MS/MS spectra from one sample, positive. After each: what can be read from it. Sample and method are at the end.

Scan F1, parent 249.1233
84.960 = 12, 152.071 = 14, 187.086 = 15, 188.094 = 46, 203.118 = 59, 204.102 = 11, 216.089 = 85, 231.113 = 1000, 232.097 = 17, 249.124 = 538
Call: C13H17N2O3+; most likely C13H16N2O3 as [M+H]+. No structure assigned. Estimated probability 0.95. RT = 2.9 min.
Fragment ions: 203.118 C12H15N2O+; 231.113 C13H15N2O2+; 249.124 C13H17N2O3+ (precursor)

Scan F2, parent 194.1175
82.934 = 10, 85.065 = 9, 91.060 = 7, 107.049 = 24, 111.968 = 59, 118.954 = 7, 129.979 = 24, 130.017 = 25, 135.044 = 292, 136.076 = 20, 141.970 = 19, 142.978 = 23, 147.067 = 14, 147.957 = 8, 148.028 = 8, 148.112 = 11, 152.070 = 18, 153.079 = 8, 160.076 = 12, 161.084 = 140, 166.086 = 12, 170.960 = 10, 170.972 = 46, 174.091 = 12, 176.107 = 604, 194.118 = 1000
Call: C11H16NO2+; most likely C11H15NO2 as [M+H]+. No structure assigned. Estimated probability 0.93. RT = 2.8 min.
Fragment ions: 135.044 C8H7O2+; 161.084 C10H11NO+•; 176.107 C11H14NO+; 194.118 C11H16NO2+ (precursor)

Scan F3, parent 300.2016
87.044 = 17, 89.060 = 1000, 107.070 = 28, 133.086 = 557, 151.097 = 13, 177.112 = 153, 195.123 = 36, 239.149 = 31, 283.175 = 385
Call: [M+NH4]+ of C12H26O7: Hexaethylene glycol, OCCOCCOCCOCCOCCOCCO. Likely class: Organooxygen compounds. Estimated probability 0.95. RT = 2.9 min.
Fragment ions: 89.060 C4H9O2+ (piece *CCOCCO); 133.086 C6H13O3+ (piece *CCOCCOCCO); 283.175 C12H27O7+
Structure candidates for C12H26O7 [M+NH4]+, most likely first: Hexaethylene glycol, OCCOCCOCCOCCOCCOCCO (0.95); other (0.05)

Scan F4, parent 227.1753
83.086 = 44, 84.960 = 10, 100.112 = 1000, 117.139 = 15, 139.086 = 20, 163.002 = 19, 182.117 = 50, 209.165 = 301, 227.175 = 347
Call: Composition C12H23N2O2+; not identified further. Estimated probability 1.00. RT = 2.9 min.
Fragment ions: 83.086 C6H11+; 100.112 C6H14N+; 182.117 C10H16NO2+; 209.165 C12H21N2O+; 227.175 C12H23N2O2+ (precursor)

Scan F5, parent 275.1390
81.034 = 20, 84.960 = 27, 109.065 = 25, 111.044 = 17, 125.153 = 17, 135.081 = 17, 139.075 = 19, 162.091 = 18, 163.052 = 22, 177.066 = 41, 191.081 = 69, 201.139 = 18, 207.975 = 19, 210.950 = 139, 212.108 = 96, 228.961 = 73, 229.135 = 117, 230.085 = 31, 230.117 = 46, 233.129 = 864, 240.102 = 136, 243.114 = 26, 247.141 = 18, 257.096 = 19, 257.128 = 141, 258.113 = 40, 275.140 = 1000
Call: Composition C15H19N2O3+; not identified further. Estimated probability 0.99. RT = 3.2 min.
Fragment ions: 177.066 C9H9N2O2+; 191.081 C10H11N2O2+; 212.108 C14H14NO+; 229.135 C14H17N2O+; 230.117 C14H16NO2+; 233.129 C13H17N2O2+; 240.102 C15H14NO2+; 257.128 C15H17N2O2+; 258.113 C15H16NO3+; 275.140 C15H19N2O3+ (precursor)

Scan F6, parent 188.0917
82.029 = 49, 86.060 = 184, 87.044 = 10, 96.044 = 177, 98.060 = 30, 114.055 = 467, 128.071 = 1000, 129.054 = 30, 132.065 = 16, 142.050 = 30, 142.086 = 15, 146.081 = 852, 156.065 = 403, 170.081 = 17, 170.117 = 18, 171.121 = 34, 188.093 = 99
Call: C8H14NO4+; most likely C8H13NO4 as [M+H]+. No structure assigned. Estimated probability 0.89. RT = 2.9 min.
Fragment ions: 82.029 C4H4NO+; 86.060 C4H8NO+; 96.044 C5H6NO+; 114.055 C5H8NO2+; 128.071 C6H10NO2+; 146.081 C6H12NO3+; 156.065 C7H10NO3+; 188.093 C8H14NO4+ (precursor)
Structure candidates for C8H13NO4 [M+H]+, most likely first: methyl (2S,4R)-1-acetyl-4-hydroxypyrrolidine-2-carboxylate, COC(=O)C1CC(O)CN1C(C)=O (0.08); methyl (Z)-2-acetamido-4-methoxybut-2-enoate, COCC=C(NC(C)=O)C(=O)OC (0.06); other (0.86)

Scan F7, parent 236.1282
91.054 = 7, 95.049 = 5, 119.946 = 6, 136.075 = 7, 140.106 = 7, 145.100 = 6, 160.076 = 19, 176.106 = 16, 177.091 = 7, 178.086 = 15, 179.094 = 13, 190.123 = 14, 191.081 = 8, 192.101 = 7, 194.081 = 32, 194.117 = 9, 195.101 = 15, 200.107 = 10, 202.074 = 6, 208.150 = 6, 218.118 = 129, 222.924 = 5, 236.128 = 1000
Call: Composition C13H18NO3+; not identified further. Estimated probability 0.99. RT = 3.1 min.
Fragment ions: 91.054 C7H7+; 95.049 C6H7O+; 136.075 C8H10NO+; 140.106 C8H14NO+; 145.100 C11H13+; 160.076 C10H10NO+; 176.106 C11H14NO+; 177.091 C11H13O2+; 178.086 C10H12NO2+; 179.094 C10H13NO2+•; 190.123 C12H16NO+; 194.081 C10H12NO3+; 194.117 C11H16NO2+; 195.101 C11H15O3+; 200.107 C13H14NO+; 218.118 C13H16NO2+; 236.128 C13H18NO3+ (precursor)
Structure candidates for C13H17NO3 [M+H]+, most likely first: 1-(5-acetyl-2-amino-4-hydroxy-3-propylphenyl)ethanone, CCCc1c(N)c(C(C)=O)cc(C(C)=O)c1O (0.15); Virosine B, O=C1C=C2CC3C(O)CC2(O1)C1CCCCN31 (0.09); other (0.76)

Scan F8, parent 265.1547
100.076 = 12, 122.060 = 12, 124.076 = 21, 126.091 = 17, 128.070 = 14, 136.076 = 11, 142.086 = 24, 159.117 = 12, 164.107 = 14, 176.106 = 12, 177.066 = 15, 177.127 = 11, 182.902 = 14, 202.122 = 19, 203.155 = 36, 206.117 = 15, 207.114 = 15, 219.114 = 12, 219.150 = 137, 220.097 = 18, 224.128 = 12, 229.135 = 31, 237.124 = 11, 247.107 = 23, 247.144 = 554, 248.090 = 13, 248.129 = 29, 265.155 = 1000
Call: Composition C14H21N2O3+; not identified further. Estimated probability 1.00. RT = 3.1 min.
Fragment ions: 142.086 C7H12NO2+; 203.155 C13H19N2+; 219.150 C13H19N2O+; 247.144 C14H19N2O2+; 248.129 C14H18NO3+; 265.155 C14H21N2O3+ (precursor)

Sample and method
Source given for the study: environmental samples
Mass spectrometer: Q Exactive
Setting: oxycline
Extract: solid phase extraction (PPL), methanol
Method: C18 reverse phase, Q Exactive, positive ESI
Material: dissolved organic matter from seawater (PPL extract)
Dataset: Lab ETNP 2017 and 2018
Tags: DOM, marine metabolomes
